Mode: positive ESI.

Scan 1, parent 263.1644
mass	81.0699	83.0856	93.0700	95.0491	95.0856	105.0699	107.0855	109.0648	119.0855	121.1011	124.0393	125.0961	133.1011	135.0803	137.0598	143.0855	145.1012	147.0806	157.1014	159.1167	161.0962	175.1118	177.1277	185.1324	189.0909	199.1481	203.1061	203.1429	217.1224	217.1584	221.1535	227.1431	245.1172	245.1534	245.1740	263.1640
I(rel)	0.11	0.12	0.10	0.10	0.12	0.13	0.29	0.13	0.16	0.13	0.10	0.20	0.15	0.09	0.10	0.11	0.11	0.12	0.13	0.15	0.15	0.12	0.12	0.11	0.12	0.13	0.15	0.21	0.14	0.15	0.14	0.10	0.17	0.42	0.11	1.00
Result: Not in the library, but it fragments like parthenolide (C=C1C(=O)OC2C1CCC(C)=CCCC1(C)OC21) offset by +14.0157 = +CH2. So [M+H]+ of C16H22O3. The formula is firmer than the structure. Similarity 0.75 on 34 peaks. RT 8.3 min.
Assigned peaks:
- 81.0699: C6H9+
- 83.0856: C6H11+
- 93.0700: C7H9+
- 95.0856: C7H11+
- 105.0699: C8H9+
- 107.0855: C8H11+
- 109.0648: C7H9O+
- 119.0855: C9H11+
- 137.0598: C8H9O2+
- 143.0855: C11H11+
- 145.1012: C11H13+
- 147.0806: C10H11O+
- 157.1014: C12H13+
- 159.1167: C12H15+
- 161.0962: C11H13O+
- 175.1118: C12H15O+ loss of C4H8O2
- 185.1324: C14H17+ loss of C2H6O3
- 189.0909: C12H13O2+ loss of C4H10O
- 199.1481: C15H19+ loss of CH2O2 + H2O
- 203.1061: C13H15O2+ loss of C3H8O
- 203.1429: C14H19O+ loss of C2H4O2
- 217.1224: C14H17O2+ loss of C2H6O
- 217.1584: C15H21O+ loss of CH2O2
- 227.1431: C16H19O+ loss of 2 H2O
- 245.1534: C16H21O2+ loss of H2O
- 263.1640: C16H23O3+ precursor

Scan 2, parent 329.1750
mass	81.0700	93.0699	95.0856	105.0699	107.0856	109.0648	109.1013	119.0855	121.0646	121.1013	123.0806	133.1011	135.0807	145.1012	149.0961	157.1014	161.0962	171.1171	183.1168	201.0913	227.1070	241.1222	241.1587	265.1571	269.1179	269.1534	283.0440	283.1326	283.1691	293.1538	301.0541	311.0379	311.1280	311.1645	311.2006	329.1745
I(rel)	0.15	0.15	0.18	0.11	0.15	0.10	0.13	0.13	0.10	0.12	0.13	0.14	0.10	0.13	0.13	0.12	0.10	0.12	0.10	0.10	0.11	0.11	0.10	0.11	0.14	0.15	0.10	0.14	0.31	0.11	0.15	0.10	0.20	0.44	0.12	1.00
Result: The ion is C20H25O4+. (p = 1.00). RT 8.3 min.
Assigned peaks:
- 81.0700: C6H9+
- 93.0699: C7H9+
- 95.0856: C7H11+
- 105.0699: C8H9+
- 107.0856: C8H11+
- 109.0648: C7H9O+
- 109.1013: C8H13+
- 119.0855: C9H11+
- 121.0646: C8H9O+
- 145.1012: C11H13+
- 149.0961: C10H13O+
- 157.1014: C12H13+
- 161.0962: C11H13O+
- 171.1171: C13H15+
- 183.1168: C14H15+
- 201.0913: C13H13O2+
- 227.1070: C15H15O2+
- 241.1222: C16H17O2+ loss of C4H8O2
- 241.1587: C17H21O+ loss of C3H4O3
- 269.1179: C17H17O3+ loss of C3H8O
- 269.1534: C18H21O2+ loss of C2H4O2
- 283.1326: C18H19O3+ loss of C2H6O
- 283.1691: C19H23O2+ loss of CH2O2
- 293.1538: C20H21O2+ loss of 2 H2O
- 311.1645: C20H23O3+ loss of H2O
- 329.1745: C20H25O4+ precursor

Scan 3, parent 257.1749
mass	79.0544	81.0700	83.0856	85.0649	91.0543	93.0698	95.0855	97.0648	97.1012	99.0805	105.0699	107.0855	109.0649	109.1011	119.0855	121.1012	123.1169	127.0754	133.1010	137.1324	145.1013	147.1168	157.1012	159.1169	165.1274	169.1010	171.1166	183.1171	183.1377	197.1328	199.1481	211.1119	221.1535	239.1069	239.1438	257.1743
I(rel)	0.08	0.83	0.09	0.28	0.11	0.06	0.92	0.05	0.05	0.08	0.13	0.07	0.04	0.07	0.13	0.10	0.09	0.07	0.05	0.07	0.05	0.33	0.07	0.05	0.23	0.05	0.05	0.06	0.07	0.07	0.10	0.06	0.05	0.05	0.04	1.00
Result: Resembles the [M+H]+ spectrum of FA 12:2;O2 (m/z 229.1434); the precursor differs by +C2H4. That gives C14H24O4 ([M+H]+). Treat the relationship as a lead only. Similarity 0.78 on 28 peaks. RT 8.3 min.
Assigned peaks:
- 79.0544: C6H7+
- 81.0700: C6H9+
- 83.0856: C6H11+
- 85.0649: C5H9O+
- 91.0543: C7H7+
- 93.0698: C7H9+
- 95.0855: C7H11+
- 97.0648: C6H9O+
- 97.1012: C7H13+
- 99.0805: C6H11O+
- 105.0699: C8H9+
- 107.0855: C8H11+
- 109.0649: C7H9O+
- 109.1011: C8H13+
- 119.0855: C9H11+
- 123.1169: C9H15+
- 127.0754: C7H11O2+
- 137.1324: C10H17+
- 145.1013: C11H13+
- 147.1168: C11H15+
- 157.1012: C12H13+
- 165.1274: C11H17O+ loss of C3H8O3
- 183.1377: C11H19O2+ loss of C3H6O2
- 221.1535: C14H21O2+ loss of 2 H2O
- 257.1743: C14H25O4+ precursor

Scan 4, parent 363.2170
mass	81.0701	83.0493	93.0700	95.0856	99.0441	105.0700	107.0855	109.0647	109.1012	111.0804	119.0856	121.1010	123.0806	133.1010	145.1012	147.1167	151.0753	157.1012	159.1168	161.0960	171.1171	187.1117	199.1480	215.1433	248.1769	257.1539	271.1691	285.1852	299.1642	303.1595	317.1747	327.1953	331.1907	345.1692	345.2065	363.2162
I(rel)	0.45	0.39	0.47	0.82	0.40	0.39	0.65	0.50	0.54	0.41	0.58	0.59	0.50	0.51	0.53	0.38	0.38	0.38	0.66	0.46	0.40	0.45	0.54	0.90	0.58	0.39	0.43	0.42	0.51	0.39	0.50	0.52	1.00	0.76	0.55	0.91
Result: The ion is C21H31O5+. (p = 0.99). RT 8.4 min.
Assigned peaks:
- 81.0701: C6H9+
- 83.0493: C5H7O+
- 93.0700: C7H9+
- 95.0856: C7H11+
- 99.0441: C5H7O2+
- 105.0700: C8H9+
- 107.0855: C8H11+
- 109.0647: C7H9O+
- 109.1012: C8H13+
- 111.0804: C7H11O+
- 119.0856: C9H11+
- 145.1012: C11H13+
- 147.1167: C11H15+
- 151.0753: C9H11O2+
- 157.1012: C12H13+
- 159.1168: C12H15+
- 161.0960: C11H13O+
- 171.1171: C13H15+
- 187.1117: C13H15O+
- 199.1480: C15H19+
- 215.1433: C15H19O+
- 248.1769: C16H24O2+•
- 257.1539: C17H21O2+
- 271.1691: C18H23O2+ loss of C3H8O3
- 285.1852: C19H25O2+ loss of C2H6O3
- 299.1642: C19H23O3+ loss of C2H8O2
- 303.1595: C18H23O4+ loss of C3H8O
- 317.1747: C19H25O4+ loss of C2H6O
- 327.1953: C21H27O3+ loss of 2 H2O
- 331.1907: C20H27O4+ loss of CH4O
- 345.2065: C21H29O4+ loss of H2O
- 363.2162: C21H31O5+ precursor

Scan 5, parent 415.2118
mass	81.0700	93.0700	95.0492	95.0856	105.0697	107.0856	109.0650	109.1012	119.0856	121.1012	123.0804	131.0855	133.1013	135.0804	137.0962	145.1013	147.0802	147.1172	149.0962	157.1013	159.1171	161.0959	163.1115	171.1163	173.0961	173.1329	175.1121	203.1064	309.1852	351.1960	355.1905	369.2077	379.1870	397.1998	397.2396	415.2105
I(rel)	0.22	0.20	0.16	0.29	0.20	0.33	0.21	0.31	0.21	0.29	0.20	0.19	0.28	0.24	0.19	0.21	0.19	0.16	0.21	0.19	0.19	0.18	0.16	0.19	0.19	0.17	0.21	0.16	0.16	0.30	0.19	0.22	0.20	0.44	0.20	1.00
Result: The ion is C24H31O6+. (p = 1.00). RT 8.4 min.
Assigned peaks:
- 81.0700: C6H9+
- 93.0700: C7H9+
- 95.0492: C6H7O+
- 95.0856: C7H11+
- 105.0697: C8H9+
- 107.0856: C8H11+
- 109.0650: C7H9O+
- 109.1012: C8H13+
- 119.0856: C9H11+
- 131.0855: C10H11+
- 137.0962: C9H13O+
- 145.1013: C11H13+
- 147.0802: C10H11O+
- 147.1172: C11H15+
- 149.0962: C10H13O+
- 157.1013: C12H13+
- 159.1171: C12H15+
- 161.0959: C11H13O+
- 163.1115: C11H15O+
- 171.1163: C13H15+
- 173.0961: C12H13O+
- 173.1329: C13H17+
- 175.1121: C12H15O+
- 203.1064: C13H15O2+
- 309.1852: C21H25O2+
- 351.1960: C23H27O3+ loss of CH2O2 + H2O
- 355.1905: C22H27O4+ loss of C2H4O2
- 397.1998: C24H29O5+ loss of H2O
- 415.2105: C24H31O6+ precursor

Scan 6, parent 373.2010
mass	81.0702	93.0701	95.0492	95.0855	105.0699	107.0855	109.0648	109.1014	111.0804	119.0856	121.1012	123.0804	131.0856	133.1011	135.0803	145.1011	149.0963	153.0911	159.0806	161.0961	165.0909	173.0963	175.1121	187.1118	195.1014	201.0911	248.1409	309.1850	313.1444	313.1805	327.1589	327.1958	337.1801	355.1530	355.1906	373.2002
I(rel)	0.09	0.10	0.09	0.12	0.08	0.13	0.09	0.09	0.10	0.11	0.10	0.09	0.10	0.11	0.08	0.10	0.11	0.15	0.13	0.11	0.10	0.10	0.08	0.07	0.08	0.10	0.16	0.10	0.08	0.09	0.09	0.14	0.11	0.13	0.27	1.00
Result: The ion is C22H29O5+. (p = 1.00). RT 8.5 min.
Assigned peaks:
- 81.0702: C6H9+
- 93.0701: C7H9+
- 95.0492: C6H7O+
- 95.0855: C7H11+
- 105.0699: C8H9+
- 107.0855: C8H11+
- 109.0648: C7H9O+
- 109.1014: C8H13+
- 111.0804: C7H11O+
- 119.0856: C9H11+
- 131.0856: C10H11+
- 145.1011: C11H13+
- 149.0963: C10H13O+
- 153.0911: C9H13O2+
- 159.0806: C11H11O+
- 161.0961: C11H13O+
- 165.0909: C10H13O2+
- 173.0963: C12H13O+
- 175.1121: C12H15O+
- 187.1118: C13H15O+
- 195.1014: C11H15O3+
- 201.0911: C13H13O2+
- 248.1409: C15H20O3+•
- 309.1850: C21H25O2+ loss of CH2O2 + H2O
- 313.1444: C19H21O4+ loss of C3H8O
- 313.1805: C20H25O3+ loss of C2H4O2
- 327.1589: C20H23O4+ loss of C2H6O
- 327.1958: C21H27O3+ loss of CH2O2
- 337.1801: C22H25O3+ loss of 2 H2O
- 355.1906: C22H27O4+ loss of H2O
- 373.2002: C22H29O5+ precursor

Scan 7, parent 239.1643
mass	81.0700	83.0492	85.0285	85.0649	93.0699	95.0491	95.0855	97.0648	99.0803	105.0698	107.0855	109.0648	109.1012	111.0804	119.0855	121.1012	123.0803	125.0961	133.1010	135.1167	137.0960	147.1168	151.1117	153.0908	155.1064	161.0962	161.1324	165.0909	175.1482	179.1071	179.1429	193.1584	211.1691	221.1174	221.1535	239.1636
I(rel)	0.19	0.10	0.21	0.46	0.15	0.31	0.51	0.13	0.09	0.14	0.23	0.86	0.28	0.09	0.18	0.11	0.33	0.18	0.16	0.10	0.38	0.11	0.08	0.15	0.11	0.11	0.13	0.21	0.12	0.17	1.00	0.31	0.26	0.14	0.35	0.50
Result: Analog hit: 2-(6-hydroxy-6-methyloctyl)-2H-furan-5-one | CCC(C)(O)CCCCCC1C=CC(=O)O1 | [M+H-H2O]+ | delta +30.0106 | +CH2O. Ion formula C14H23O3+. The link is tentative. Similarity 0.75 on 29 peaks. RT 8.7 min.
Assigned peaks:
- 81.0700: C6H9+
- 83.0492: C5H7O+
- 85.0285: C4H5O2+
- 85.0649: C5H9O+
- 93.0699: C7H9+
- 95.0491: C6H7O+
- 95.0855: C7H11+
- 97.0648: C6H9O+
- 99.0803: C6H11O+
- 105.0698: C8H9+
- 107.0855: C8H11+
- 109.0648: C7H9O+
- 109.1012: C8H13+
- 111.0804: C7H11O+
- 119.0855: C9H11+
- 125.0961: C8H13O+
- 135.1167: C10H15+
- 137.0960: C9H13O+
- 147.1168: C11H15+ loss of C3H8O3
- 151.1117: C10H15O+ loss of C4H8O2
- 153.0908: C9H13O2+ loss of C5H10O
- 161.0962: C11H13O+ loss of C3H10O2
- 165.0909: C10H13O2+ loss of C4H10O
- 179.1071: C11H15O2+ loss of C3H8O
- 179.1429: C12H19O+ loss of C2H4O2
- 193.1584: C13H21O+ loss of CH2O2
- 221.1535: C14H21O2+ loss of H2O
- 239.1636: C14H23O3+ precursor

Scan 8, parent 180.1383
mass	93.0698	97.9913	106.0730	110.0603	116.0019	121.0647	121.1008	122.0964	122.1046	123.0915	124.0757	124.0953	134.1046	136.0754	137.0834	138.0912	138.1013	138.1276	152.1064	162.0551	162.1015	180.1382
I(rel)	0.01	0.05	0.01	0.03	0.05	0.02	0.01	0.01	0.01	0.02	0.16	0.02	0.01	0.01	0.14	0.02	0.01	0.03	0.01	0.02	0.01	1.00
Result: The ion is C11H18NO+. (p = 1.00). RT 8.7 min.
Assigned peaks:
- 93.0698: C7H9+ loss of C4H9NO
- 110.0603: C6H8NO+ loss of C5H10
- 121.0647: C8H9O+ loss of C3H9N
- 122.0964: C8H12N+ loss of C3H6O
- 124.0757: C7H10NO+ loss of C4H8
- 136.0754: C8H10NO+ loss of C3H8
- 137.0834: C8H11NO+•
- 138.0912: C8H12NO+ loss of C3H6
- 138.1276: C9H16N+ loss of C2H2O
- 152.1064: C9H14NO+ loss of C2H4
- 180.1382: C11H18NO+ precursor

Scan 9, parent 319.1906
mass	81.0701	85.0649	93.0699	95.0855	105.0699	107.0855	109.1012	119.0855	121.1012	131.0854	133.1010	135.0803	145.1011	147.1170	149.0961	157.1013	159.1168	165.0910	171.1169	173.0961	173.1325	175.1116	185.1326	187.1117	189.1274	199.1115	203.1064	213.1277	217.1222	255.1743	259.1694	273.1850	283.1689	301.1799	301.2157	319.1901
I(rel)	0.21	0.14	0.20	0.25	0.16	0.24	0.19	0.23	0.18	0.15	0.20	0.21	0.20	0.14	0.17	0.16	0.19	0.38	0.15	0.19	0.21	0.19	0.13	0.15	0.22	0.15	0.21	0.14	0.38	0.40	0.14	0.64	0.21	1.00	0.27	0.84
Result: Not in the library, but it fragments like parthenolide (C=C1C(=O)OC2C1CCC(C)=CCCC1(C)OC21) offset by +70.0419 = +C4H6O. So [M+H]+ of C19H26O4. The formula is firmer than the structure. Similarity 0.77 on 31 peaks. RT 8.7 min.
Assigned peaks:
- 81.0701: C6H9+
- 93.0699: C7H9+
- 95.0855: C7H11+
- 105.0699: C8H9+
- 107.0855: C8H11+
- 109.1012: C8H13+
- 119.0855: C9H11+
- 131.0854: C10H11+
- 145.1011: C11H13+
- 147.1170: C11H15+
- 149.0961: C10H13O+
- 157.1013: C12H13+
- 159.1168: C12H15+
- 171.1169: C13H15+
- 173.0961: C12H13O+
- 175.1116: C12H15O+
- 185.1326: C14H17+
- 187.1117: C13H15O+
- 189.1274: C13H17O+
- 199.1115: C14H15O+
- 203.1064: C13H15O2+
- 213.1277: C15H17O+
- 217.1222: C14H17O2+
- 255.1743: C18H23O+ loss of CH2O2 + H2O
- 259.1694: C17H23O2+ loss of C2H4O2
- 273.1850: C18H25O2+ loss of CH2O2
- 283.1689: C19H23O2+ loss of 2 H2O
- 301.1799: C19H25O3+ loss of H2O
- 319.1901: C19H27O4+ precursor

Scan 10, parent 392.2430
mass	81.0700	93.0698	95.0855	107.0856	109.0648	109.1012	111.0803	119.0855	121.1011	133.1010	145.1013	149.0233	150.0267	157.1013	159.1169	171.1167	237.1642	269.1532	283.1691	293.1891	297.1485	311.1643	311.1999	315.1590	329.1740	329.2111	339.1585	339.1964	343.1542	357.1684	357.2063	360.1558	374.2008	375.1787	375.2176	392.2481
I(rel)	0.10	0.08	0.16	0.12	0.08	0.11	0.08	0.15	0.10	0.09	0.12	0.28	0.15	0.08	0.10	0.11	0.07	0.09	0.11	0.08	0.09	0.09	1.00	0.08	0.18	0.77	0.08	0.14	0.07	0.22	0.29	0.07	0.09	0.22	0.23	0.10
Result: C22H34NO5+; most likely C22H30O5 as [M+NH4]+. No structure assigned. (p = 0.99). RT 8.8 min.
Assigned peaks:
- 81.0700: C6H9+
- 93.0698: C7H9+
- 95.0855: C7H11+
- 107.0856: C8H11+
- 109.0648: C7H9O+
- 109.1012: C8H13+
- 111.0803: C7H11O+
- 119.0855: C9H11+
- 145.1013: C11H13+
- 149.0233: C8H5O3+
- 157.1013: C12H13+
- 159.1169: C12H15+
- 171.1167: C13H15+
- 283.1691: C19H23O2+
- 293.1891: C21H25O+ loss of CH9NO4
- 297.1485: C19H21O3+ loss of C3H13NO2
- 311.1643: C20H23O3+ loss of C2H11NO2
- 311.1999: C21H27O2+ loss of CH7NO3
- 315.1590: C19H23O4+ loss of C3H11NO
- 329.1740: C20H25O4+ loss of C2H9NO
- 329.2111: C21H29O3+ loss of CH5NO2
- 339.1964: C22H27O3+ loss of 2 H2O + NH3
- 357.2063: C22H29O4+ loss of H2O + NH3
- 375.2176: C22H31O5+ loss of NH3

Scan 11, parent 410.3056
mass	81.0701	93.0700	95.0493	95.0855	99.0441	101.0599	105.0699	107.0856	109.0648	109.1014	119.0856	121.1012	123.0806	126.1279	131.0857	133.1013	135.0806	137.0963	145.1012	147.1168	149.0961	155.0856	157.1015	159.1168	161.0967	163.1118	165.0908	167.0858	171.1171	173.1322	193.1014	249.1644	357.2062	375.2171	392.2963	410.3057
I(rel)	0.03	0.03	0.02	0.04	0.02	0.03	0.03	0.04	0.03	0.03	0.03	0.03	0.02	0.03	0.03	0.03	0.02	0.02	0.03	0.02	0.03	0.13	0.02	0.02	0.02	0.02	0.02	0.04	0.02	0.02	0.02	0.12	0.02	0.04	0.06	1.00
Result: C27H40NO2+; most likely C27H39NO2 as [M+H]+. No structure assigned. Class: Steroids and steroid derivatives. (p = 0.93). RT 9.3 min.
Assigned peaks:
- 81.0701: C6H9+
- 93.0700: C7H9+
- 95.0493: C6H7O+
- 95.0855: C7H11+
- 99.0441: C5H7O2+
- 101.0599: C5H9O2+
- 105.0699: C8H9+
- 107.0856: C8H11+
- 109.0648: C7H9O+
- 109.1014: C8H13+
- 119.0856: C9H11+
- 126.1279: C8H16N+
- 131.0857: C10H11+
- 137.0963: C9H13O+
- 145.1012: C11H13+
- 147.1168: C11H15+
- 149.0961: C10H13O+
- 155.0856: C12H11+
- 157.1015: C12H13+
- 159.1168: C12H15+
- 161.0967: C11H13O+
- 163.1118: C11H15O+
- 165.0908: C10H13O2+
- 167.0858: C13H11+
- 171.1171: C13H15+
- 173.1322: C13H17+
- 193.1014: C15H13+
- 249.1644: C19H21+
- 410.3057: C27H40NO2+ precursor

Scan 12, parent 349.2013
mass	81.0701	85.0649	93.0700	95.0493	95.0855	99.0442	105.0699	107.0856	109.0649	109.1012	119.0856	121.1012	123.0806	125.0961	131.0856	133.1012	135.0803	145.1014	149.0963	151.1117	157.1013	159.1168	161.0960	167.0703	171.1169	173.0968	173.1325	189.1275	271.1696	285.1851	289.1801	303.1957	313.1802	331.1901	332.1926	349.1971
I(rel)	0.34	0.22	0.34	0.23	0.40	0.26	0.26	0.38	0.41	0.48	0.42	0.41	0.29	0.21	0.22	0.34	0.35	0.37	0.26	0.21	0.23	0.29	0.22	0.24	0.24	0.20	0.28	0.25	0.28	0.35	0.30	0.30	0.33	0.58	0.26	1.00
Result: No confident match or formula. RT 9.4 min.

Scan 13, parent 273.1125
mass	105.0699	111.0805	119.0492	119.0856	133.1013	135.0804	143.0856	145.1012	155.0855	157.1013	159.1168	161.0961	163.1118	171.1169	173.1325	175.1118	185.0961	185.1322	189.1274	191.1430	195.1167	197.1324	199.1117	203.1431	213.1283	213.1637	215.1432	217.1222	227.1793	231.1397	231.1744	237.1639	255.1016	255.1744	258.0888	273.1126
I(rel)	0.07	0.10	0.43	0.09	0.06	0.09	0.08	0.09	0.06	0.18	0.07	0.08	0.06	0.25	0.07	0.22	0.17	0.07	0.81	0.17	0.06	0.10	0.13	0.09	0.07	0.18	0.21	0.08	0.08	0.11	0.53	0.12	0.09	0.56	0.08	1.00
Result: The ion is C16H17O4+. (p = 0.98). RT 9.4 min.
Assigned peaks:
- 105.0699: C8H9+
- 111.0805: C7H11O+
- 119.0492: C8H7O+
- 119.0856: C9H11+
- 143.0856: C11H11+
- 145.1012: C11H13+
- 155.0855: C12H11+
- 157.1013: C12H13+
- 159.1168: C12H15+
- 161.0961: C11H13O+
- 171.1169: C13H15+
- 173.1325: C13H17+ loss of C3O4
- 175.1118: C12H15O+ loss of C4H2O3
- 185.0961: C13H13O+ loss of C3H4O3
- 185.1322: C14H17+ loss of C2O4
- 189.1274: C13H17O+ loss of C3O3
- 195.1167: C15H15+ loss of CH2O4
- 199.1117: C14H15O+ loss of C2H2O3
- 217.1222: C14H17O2+ loss of C2O2
- 255.1016: C16H15O3+ loss of H2O
- 273.1126: C16H17O4+ precursor

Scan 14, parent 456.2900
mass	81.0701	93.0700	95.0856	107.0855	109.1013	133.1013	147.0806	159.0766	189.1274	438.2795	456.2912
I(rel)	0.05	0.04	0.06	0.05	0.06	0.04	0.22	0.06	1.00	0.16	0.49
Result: The ion is C31H38NO2+. (p = 0.99). RT 9.5 min.
Assigned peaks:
- 81.0701: C6H9+
- 93.0700: C7H9+
- 95.0856: C7H11+
- 107.0855: C8H11+
- 109.1013: C8H13+
- 147.0806: C10H11O+
- 189.1274: C13H17O+
- 438.2795: C31H36NO+ loss of H2O
- 456.2912: C31H38NO2+ precursor

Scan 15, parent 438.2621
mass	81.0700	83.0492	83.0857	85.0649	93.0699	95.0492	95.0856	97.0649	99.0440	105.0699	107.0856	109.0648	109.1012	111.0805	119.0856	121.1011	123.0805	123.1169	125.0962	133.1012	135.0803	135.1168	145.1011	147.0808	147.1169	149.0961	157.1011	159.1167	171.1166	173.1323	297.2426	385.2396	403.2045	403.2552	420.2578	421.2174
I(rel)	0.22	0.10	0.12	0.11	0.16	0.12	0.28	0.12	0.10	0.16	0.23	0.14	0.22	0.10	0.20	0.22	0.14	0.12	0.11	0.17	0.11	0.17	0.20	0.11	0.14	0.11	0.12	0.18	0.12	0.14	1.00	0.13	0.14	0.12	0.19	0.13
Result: lysophosphatidylethanolamine; LPE 15:1; C20H40NO7P; [M+H]+. The chain is known only by its carbons and double bonds. RT 9.6 min.
Assigned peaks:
- 81.0700: C6H9+
- 83.0492: C5H7O+
- 83.0857: C6H11+
- 85.0649: C5H9O+
- 93.0699: C7H9+
- 95.0492: C6H7O+
- 95.0856: C7H11+
- 97.0649: C6H9O+
- 99.0440: C5H7O2+
- 105.0699: C8H9+
- 107.0856: C8H11+
- 109.0648: C7H9O+
- 109.1012: C8H13+
- 111.0805: C7H11O+
- 119.0856: C9H11+
- 123.1169: C9H15+
- 125.0962: C8H13O+
- 135.1168: C10H15+
- 145.1011: C11H13+
- 147.0808: C10H11O+
- 147.1169: C11H15+
- 149.0961: C10H13O+
- 157.1011: C12H13+
- 159.1167: C12H15+
- 171.1166: C13H15+
- 173.1323: C13H17+
- 297.2426: C18H33O3+

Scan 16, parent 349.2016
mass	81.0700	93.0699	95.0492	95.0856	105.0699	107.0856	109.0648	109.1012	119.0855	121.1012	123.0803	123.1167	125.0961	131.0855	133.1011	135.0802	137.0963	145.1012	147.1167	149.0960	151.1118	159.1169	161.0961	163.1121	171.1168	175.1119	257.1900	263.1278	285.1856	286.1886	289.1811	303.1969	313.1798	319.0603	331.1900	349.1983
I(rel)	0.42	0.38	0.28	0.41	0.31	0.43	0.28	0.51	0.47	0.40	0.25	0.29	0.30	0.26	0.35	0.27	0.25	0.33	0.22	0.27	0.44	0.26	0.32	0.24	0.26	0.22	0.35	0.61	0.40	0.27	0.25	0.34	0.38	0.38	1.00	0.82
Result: Unknown. RT 9.6 min.

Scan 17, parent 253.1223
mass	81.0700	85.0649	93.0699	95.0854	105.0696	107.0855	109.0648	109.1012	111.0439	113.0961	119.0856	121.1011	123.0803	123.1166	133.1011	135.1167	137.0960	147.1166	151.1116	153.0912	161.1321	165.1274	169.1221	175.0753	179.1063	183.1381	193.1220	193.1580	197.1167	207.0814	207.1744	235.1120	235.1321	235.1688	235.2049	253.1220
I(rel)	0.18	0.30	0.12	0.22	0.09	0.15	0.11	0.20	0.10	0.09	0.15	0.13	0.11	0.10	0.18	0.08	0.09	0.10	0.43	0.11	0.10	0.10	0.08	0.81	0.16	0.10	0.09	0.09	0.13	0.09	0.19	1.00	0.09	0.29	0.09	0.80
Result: The ion is C17H17O2+. (p = 1.00). RT 9.8 min.
Assigned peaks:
- 81.0700: C6H9+
- 85.0649: C5H9O+
- 93.0699: C7H9+
- 95.0854: C7H11+
- 105.0696: C8H9+
- 107.0855: C8H11+
- 109.0648: C7H9O+
- 111.0439: C6H7O2+
- 119.0856: C9H11+
- 137.0960: C9H13O+
- 153.0912: C9H13O2+
- 175.0753: C11H11O2+ loss of C6H6
- 207.0814: C15H11O+ loss of C2H6O
- 235.1120: C17H15O+ loss of H2O
- 253.1220: C17H17O2+ precursor

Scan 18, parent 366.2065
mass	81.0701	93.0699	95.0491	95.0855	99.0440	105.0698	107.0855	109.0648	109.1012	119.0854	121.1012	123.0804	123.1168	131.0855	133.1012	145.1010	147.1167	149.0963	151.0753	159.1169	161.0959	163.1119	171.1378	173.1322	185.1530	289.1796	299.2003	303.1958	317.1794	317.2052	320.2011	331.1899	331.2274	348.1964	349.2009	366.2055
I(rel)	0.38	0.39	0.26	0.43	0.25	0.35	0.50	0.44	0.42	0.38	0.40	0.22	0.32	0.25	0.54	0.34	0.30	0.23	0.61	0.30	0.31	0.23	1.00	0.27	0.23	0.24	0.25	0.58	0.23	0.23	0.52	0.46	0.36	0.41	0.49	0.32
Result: Ion formula probably C23H28NO3+. (p = 0.77). RT 9.9 min.
Assigned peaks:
- 81.0701: C6H9+
- 93.0699: C7H9+
- 95.0491: C6H7O+
- 95.0855: C7H11+
- 99.0440: C5H7O2+
- 105.0698: C8H9+
- 107.0855: C8H11+
- 109.0648: C7H9O+
- 109.1012: C8H13+
- 119.0854: C9H11+
- 123.1168: C9H15+
- 131.0855: C10H11+
- 145.1010: C11H13+
- 147.1167: C11H15+
- 149.0963: C10H13O+
- 151.0753: C9H11O2+
- 159.1169: C12H15+
- 161.0959: C11H13O+
- 163.1119: C11H15O+
- 171.1378: C10H19O2+
- 173.1322: C13H17+
- 185.1530: C11H21O2+
- 289.1796: C18H25O3+ loss of C5H3N
- 299.2003: C20H27O2+ loss of C3HNO
- 320.2011: C22H26NO+ loss of CH2O2
- 348.1964: C23H26NO2+ loss of H2O
- 366.2055: C23H28NO3+ precursor

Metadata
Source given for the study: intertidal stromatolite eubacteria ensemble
Acquired on: Q Exactive
This injection: setting: stromatolite barrage pool; site: S5; method: C18 reverse phase, positive ESI, Q Exactive; material: pool water (dissolved organic matter)
Title: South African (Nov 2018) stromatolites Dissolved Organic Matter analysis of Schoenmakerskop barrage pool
